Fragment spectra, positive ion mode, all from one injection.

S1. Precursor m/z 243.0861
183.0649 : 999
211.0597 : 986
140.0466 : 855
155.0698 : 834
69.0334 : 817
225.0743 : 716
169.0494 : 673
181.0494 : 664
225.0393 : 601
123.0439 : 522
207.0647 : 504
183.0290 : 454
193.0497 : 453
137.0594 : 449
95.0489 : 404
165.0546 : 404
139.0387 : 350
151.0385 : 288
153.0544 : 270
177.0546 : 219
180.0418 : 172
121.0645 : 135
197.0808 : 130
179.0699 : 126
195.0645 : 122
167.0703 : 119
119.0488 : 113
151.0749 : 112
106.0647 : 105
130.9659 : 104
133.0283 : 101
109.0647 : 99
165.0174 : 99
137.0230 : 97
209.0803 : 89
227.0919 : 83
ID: Likely formula C11H14O6 ([M+H]+, ion C11H15O6+). Retention time: 276 s.
Peaks:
  69.0334 = C4H5O+
  95.0489 = C6H7O+
  109.0647 = C7H9O+
  119.0488 = C8H7O+
  121.0645 = C8H9O+
  123.0439 = C7H7O2+
  133.0283 = C8H5O2+
  137.0230 = C7H5O3+
  137.0594 = C8H9O2+
  139.0387 = C7H7O3+
  140.0466 = C7H8O3+•
  151.0385 = C8H7O3+
  151.0749 = C9H11O2+
  153.0544 = C8H9O3+
  155.0698 = C8H11O3+
  165.0174 = C8H5O4+
  165.0546 = C9H9O3+
  167.0703 = C9H11O3+
  169.0494 = C8H9O4+
  177.0546 = C10H9O3+
  179.0699 = C10H11O3+
  180.0418 = C9H8O4+•
  181.0494 = C9H9O4+
  183.0290 = C8H7O5+
  183.0649 = C9H11O4+
  193.0497 = C10H9O4+
  195.0645 = C10H11O4+
  197.0808 = C10H13O4+
  207.0647 = C11H11O4+
  211.0597 = C10H11O5+

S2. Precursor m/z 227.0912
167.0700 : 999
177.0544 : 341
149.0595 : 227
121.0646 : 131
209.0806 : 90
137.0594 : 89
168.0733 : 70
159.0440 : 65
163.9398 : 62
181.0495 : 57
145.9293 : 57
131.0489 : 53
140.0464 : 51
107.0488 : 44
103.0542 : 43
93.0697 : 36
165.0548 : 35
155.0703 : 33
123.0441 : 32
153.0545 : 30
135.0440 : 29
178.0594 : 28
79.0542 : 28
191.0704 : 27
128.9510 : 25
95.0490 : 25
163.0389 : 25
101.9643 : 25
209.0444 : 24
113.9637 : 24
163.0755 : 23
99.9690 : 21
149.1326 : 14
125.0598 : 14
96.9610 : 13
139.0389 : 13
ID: Likely formula C11H14O5 ([M+H]+, ion C11H15O5+). Retention time: 277 s.
Peaks:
  103.0542 = C8H7+
  107.0488 = C7H7O+
  121.0646 = C8H9O+
  131.0489 = C9H7O+
  137.0594 = C8H9O2+
  149.0595 = C9H9O2+
  159.0440 = C10H7O2+
  167.0700 = C9H11O3+
  177.0544 = C10H9O3+
  181.0495 = C9H9O4+
  209.0806 = C11H13O4+

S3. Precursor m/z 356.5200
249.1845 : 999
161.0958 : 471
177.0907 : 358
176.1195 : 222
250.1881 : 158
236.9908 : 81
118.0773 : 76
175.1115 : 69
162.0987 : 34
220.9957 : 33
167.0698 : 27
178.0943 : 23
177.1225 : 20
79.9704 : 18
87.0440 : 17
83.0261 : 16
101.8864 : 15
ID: Not annotated. Retention time: 271 s.

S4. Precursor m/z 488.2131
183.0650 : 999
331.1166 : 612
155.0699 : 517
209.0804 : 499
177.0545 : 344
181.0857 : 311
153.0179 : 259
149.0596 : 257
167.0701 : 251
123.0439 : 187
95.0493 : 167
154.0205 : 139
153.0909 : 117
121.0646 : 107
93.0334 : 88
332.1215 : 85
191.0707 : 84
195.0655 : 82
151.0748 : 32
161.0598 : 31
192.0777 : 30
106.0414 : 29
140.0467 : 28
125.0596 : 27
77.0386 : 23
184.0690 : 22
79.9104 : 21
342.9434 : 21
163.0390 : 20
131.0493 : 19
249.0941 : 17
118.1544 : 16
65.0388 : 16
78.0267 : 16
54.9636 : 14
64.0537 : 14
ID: Likely formula C22H30O11 ([M+NH4]+, ion C22H34NO11+). Retention time: 277 s.
Peaks:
  93.0334 = C6H5O+
  95.0493 = C6H7O+
  121.0646 = C8H9O+
  123.0439 = C7H7O2+
  149.0596 = C9H9O2+
  153.0179 = C7H5O4+
  153.0909 = C9H13O2+
  155.0699 = C8H11O3+
  167.0701 = C9H11O3+
  177.0545 = C10H9O3+
  181.0857 = C10H13O3+
  183.0650 = C9H11O4+
  191.0707 = C11H11O3+
  195.0655 = C10H11O4+
  209.0804 = C11H13O4+
Candidates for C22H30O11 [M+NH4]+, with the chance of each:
  COc1cc(C(O)C(CO)Oc2c(OC)cc(C(O)C(O)CO)cc2OC)cc(OC)c1O (in silico): 16%
  other: 84%

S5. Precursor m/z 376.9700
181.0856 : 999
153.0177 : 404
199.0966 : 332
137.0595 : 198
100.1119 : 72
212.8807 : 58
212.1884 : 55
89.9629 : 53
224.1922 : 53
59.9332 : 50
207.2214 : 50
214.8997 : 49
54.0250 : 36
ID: No annotation. Retention time: 273 s.

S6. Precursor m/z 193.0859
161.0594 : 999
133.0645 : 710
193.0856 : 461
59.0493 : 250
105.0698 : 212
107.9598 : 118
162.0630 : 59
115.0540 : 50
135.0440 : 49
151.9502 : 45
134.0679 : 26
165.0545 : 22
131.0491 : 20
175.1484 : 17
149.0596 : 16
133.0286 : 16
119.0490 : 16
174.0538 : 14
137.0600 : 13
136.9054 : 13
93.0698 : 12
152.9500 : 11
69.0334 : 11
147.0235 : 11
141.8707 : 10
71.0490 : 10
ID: The ion is C11H13O3+. Likely class: Phenols. Retention time: 279 s.
Peaks:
  59.0493 = C3H7O+
  105.0698 = C8H9+
  115.0540 = C9H7+
  133.0645 = C9H9O+
  135.0440 = C8H7O2+
  161.0594 = C10H9O2+
  193.0856 = C11H13O3+ (precursor)

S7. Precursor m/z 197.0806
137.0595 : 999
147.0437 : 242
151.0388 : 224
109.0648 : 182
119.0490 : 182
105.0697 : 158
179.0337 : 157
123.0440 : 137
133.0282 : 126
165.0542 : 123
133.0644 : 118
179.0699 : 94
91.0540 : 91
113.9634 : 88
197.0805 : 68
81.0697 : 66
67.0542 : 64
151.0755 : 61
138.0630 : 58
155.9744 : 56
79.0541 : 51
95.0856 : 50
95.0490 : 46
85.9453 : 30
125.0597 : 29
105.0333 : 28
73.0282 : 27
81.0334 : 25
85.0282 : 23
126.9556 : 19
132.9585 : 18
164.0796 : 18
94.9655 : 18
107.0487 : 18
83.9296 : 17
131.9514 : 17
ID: The ion is C10H13O4+. Retention time: 273 s.
Peaks:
  67.0542 = C5H7+
  79.0541 = C6H7+
  81.0697 = C6H9+
  91.0540 = C7H7+
  95.0490 = C6H7O+
  95.0856 = C7H11+
  105.0697 = C8H9+
  109.0648 = C7H9O+
  119.0490 = C8H7O+
  123.0440 = C7H7O2+
  133.0282 = C8H5O2+
  133.0644 = C9H9O+
  137.0595 = C8H9O2+
  147.0437 = C9H7O2+
  151.0388 = C8H7O3+
  151.0755 = C9H11O2+
  165.0542 = C9H9O3+
  179.0699 = C10H11O3+
  197.0805 = C10H13O4+ (precursor)

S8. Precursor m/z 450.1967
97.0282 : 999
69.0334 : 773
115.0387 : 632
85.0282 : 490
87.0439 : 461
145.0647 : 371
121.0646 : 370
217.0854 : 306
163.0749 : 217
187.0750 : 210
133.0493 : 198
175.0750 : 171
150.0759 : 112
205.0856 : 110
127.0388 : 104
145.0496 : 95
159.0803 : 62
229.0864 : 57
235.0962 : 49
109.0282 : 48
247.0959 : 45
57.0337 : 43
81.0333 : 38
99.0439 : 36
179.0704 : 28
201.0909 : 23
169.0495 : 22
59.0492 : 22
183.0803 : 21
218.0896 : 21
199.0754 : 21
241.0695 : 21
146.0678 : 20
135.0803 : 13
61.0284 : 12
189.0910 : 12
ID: [M+NH4]+ of C19H28O11: osmanthuside H, OCC1(O)COC(OCC2OC(OCCc3ccc(O)cc3)C(O)C(O)C2O)C1O, or an isomer much like it. Likely class: Phenols. Retention time: 274 s.
Peaks:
  57.0337 = C3H5O+
  69.0334 = C4H5O+
  85.0282 = C4H5O2+
  87.0439 = C4H7O2+
  97.0282 = C5H5O2+
  109.0282 = C6H5O2+
  115.0387 = C5H7O3+
  121.0646 = C8H9O+
  127.0388 = C6H7O3+
  133.0493 = C5H9O4+
  145.0496 = C6H9O4+
  145.0647 = C10H9O+
  150.0759 = C5H12NO4+
  159.0803 = C11H11O+
  163.0749 = C10H11O2+
  175.0750 = C11H11O2+
  187.0750 = C12H11O2+
  205.0856 = C12H13O3+
  217.0854 = C13H13O3+
  229.0864 = C14H13O3+
  235.0962 = C13H15O4+
  247.0959 = C14H15O4+

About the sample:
Listed for the study as a whole: Bacteria, Fungi
MS platform: Q Exactive Plus
Study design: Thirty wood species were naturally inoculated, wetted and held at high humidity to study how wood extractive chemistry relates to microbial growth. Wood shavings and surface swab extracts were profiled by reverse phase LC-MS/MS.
Material: wood shavings extract
Method: reverse phase LC-MS/MS, Q Exactive Plus
Project: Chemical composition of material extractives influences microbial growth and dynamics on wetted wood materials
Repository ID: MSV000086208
